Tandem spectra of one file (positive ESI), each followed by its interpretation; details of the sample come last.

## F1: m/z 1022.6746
[72.0814,0.24] C4H10N+
[84.0450,0.21] C4H6NO+
[86.0970,1.00] C5H12N+
[102.0555,0.19] C4H8NO2+
[199.1809,0.24] C11H23N2O+
[201.1236,0.19] C9H17N2O3+
[227.1757,0.24] C12H23N2O2+
[328.1869,0.15] C15H26N3O5+
[370.2580,0.13] C18H34N4O4+•
[441.2725,0.13] C21H37N4O6+
Call: Ion C52H92N7O13+, likely [M+H]+ of C52H91N7O13; structure open. Likely class: Peptidomimetics. RT = 339 s.
Ranked candidates for C52H91N7O13 [M+H]+: CC(C)CCCCCCCCCC1CC(=O)NC(CCC(=O)O)C(=O)NC(CC(C)C)C(=O)NC(CC(C)C)C(=O)NC(C(C)C)C(=O)NC(CC(=O)O)C(=O)NC(CC(C)C)C(=O)NC(C(C)C)C(=O)O1 (0.44); CCC(C)CCCCCCCCC1CC(=O)NC(CCC(=O)O)C(=O)NC(CC(C)C)C(=O)NC(CC(C)C)C(=O)NC(C(C)C)C(=O)NC(CC(=O)O)C(=O)NC(CC(C)C)C(=O)NC(C(C)C)C(=O)O1 (0.12); CCCCCCCCCCCCCC1OC(=O)C(CC(C)C)NC(=O)C(CC(C)C)NC(=O)C(CC(=O)O)NC(=O)C(C(C)C)NC(=O)C(CC(C)C)NC(=O)C(C(C)C)NC(=O)C(CCC(=O)O)NC1=O (0.04); none of these (0.40)

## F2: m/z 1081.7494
[84.0450,0.22] C4H6NO+
[86.0970,1.00] C5H12N+
[102.0552,0.14] C4H8NO2+
[199.1803,0.27] C11H23N2O+
[201.1234,0.20] C9H17N2O3+
[227.1757,0.26] C12H23N2O2+
[324.2179,0.23]
[441.2693,0.16] C20H41O10+
[455.3097,0.14]
[685.4475,0.15]
Call: Ion C55H101N8O13+, likely [M+NH4]+ of C55H97N7O13; structure open. Likely class: Peptidomimetics. RT = 328 s

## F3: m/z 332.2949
[57.0706,0.29] C4H9+
[58.0658,0.16] C3H8N+
[71.0862,0.13] C5H11+
[91.0548,0.42] C7H7+
[122.0603,0.13] C7H8NO+
[146.0966,0.11] C10H12N+
[164.1070,0.86] C10H14NO+
[240.2682,0.14] C16H34N+ (C6H4O lost)
[303.3203,0.06]
[332.2943,1.00] precursor
Call: Ion formula C22H38NO+; adduct and structure open. RT = 341 s.
Ranked candidates: dodecyl-dimethyl-phenacylazanium, CCCCCCCCCCCC[N+](C)(C)CC(=O)c1ccccc1 as [M]+ (0.28); CCCCCCCCCCCCNC(=O)c1ccc(CCC)cc1 as [M+H]+ (in silico) (0.03); none of these (0.69)

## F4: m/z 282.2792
[55.0549,0.17] C4H7+
[57.0706,0.33] C4H9+
[67.0549,0.13] C5H7+
[69.0705,0.25] C5H9+
[71.0862,0.20] C5H11+
[81.0704,0.19] C6H9+
[83.0860,0.18] C6H11+
[95.0861,0.21] C7H11+
[96.0813,0.14] C6H10N+
[282.2787,1.00] precursor
Call: Ion formula C18H36NO+; adduct and structure open. RT = 320 s

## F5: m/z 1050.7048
[84.0450,0.17] C4H6NO+
[86.0970,1.00] C5H12N+
[102.0554,0.12] C4H8NO2+
[199.1806,0.22] C11H23N2O+
[201.1235,0.15] C9H17N2O3+
[227.1756,0.20] C12H23N2O2+
[229.1188,0.12] C10H17N2O4+
[328.1866,0.12] C15H26N3O5+
[366.2664,0.14] C22H32N5+
[384.2754,0.14]
Call: Formula C54H95N7O13, ion [M+H]+. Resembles Surfactin D (CC(C)CCCCCCCCCCC1CC(=O)NC(CCC(=O)O)C(=O)NC(CC(C)C)C(=O)NC(CC(C)C)C(=O)NC(C(C)C)C(=O)NC(CC(=O)O)C(=O)NC(CC(C)C)C(=O)NC(CC(C)C)C(=O)O1) but not peak for peak; possibly an isomer. Chain isomers are possible. RT = 342 s

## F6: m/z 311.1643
[95.0861,0.05] C7H11+
[135.0442,1.00] C8H7O2+ methylenedioxybenzyl or methoxybenzoyl
[161.0959,0.44] C11H13O+ (*C(=O)c1ccc(C(C)(C)C)cc1)
Call: Best structure, with high confidence: Avobenzone, COc1ccc(C(=O)CC(=O)c2ccc(C(C)(C)C)cc2)cc1 (C20H22O3, [M+H]+). Likely class: Linear 1,3-diarylpropanoids. RT = 306 s.
Ranked candidates for C20H22O3 [M+H]+: Avobenzone, COc1ccc(C(=O)CC(=O)c2ccc(C(C)(C)C)cc2)cc1 (0.95); none of these (0.05)

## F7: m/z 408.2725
[57.0708,0.07] C4H9+
[74.0971,0.51] C4H12N+
[128.0321,0.29] C3H7NNaO3+
[218.1299,0.25] C14H18O2+•
[218.1568,0.14]
[296.3350,0.06]
[303.3306,0.11]
[346.2707,0.09]
[390.2597,0.26]
[408.2713,1.00] precursor
Call: Ion C21H39NNaO5+, likely [M+Na]+ of C21H39NO5; structure open. This ion alone may not settle the call. RT = 297 s

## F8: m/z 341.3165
[57.0706,0.86] C4H9+
[71.0245,0.20] C2H3N2O+
[71.0862,0.52] C5H11+
[85.1018,0.27] C6H13+
[89.0351,1.00] C2H5N2O2+
[341.3167,0.67] precursor
Call: Ion C20H41N2O2+, likely [M+H]+ of C20H40N2O2; structure open. RT = 343 s

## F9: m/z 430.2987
[56.0501,0.58] C3H6N+
[74.0243,0.74] C2H4NO2+
[74.0969,0.18] C4H12N+
[75.0270,0.39] C3H7S+
[80.9481,0.23]
[102.0548,0.16] C4H8NO2+
[149.0264,0.20]
[166.0533,1.00] C5H12NO3S+
[320.2929,0.20]
[366.3000,0.92] C22H40NO3+ (CH4OS lost)
Call: Ion C23H44NO4S+, likely [M+H]+ of C23H43NO4S; structure open. Likely class: Carboxylic acids and derivatives. RT = 316 s

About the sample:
Organism: Bacillus subtilis
Study design: Bacillus subtilis was exposed to the antibiotics sulfamethoxazole and sulfadimethoxine and the pesticide asulam to look for biotransformation products. Chemical proportionality analysis was used to link parent compounds to their metabolites. Controls without xenobiotic were run alongside.
Treatment: untreated control
Study: ChemProp2-Xenobiotic Metabolism
Tags: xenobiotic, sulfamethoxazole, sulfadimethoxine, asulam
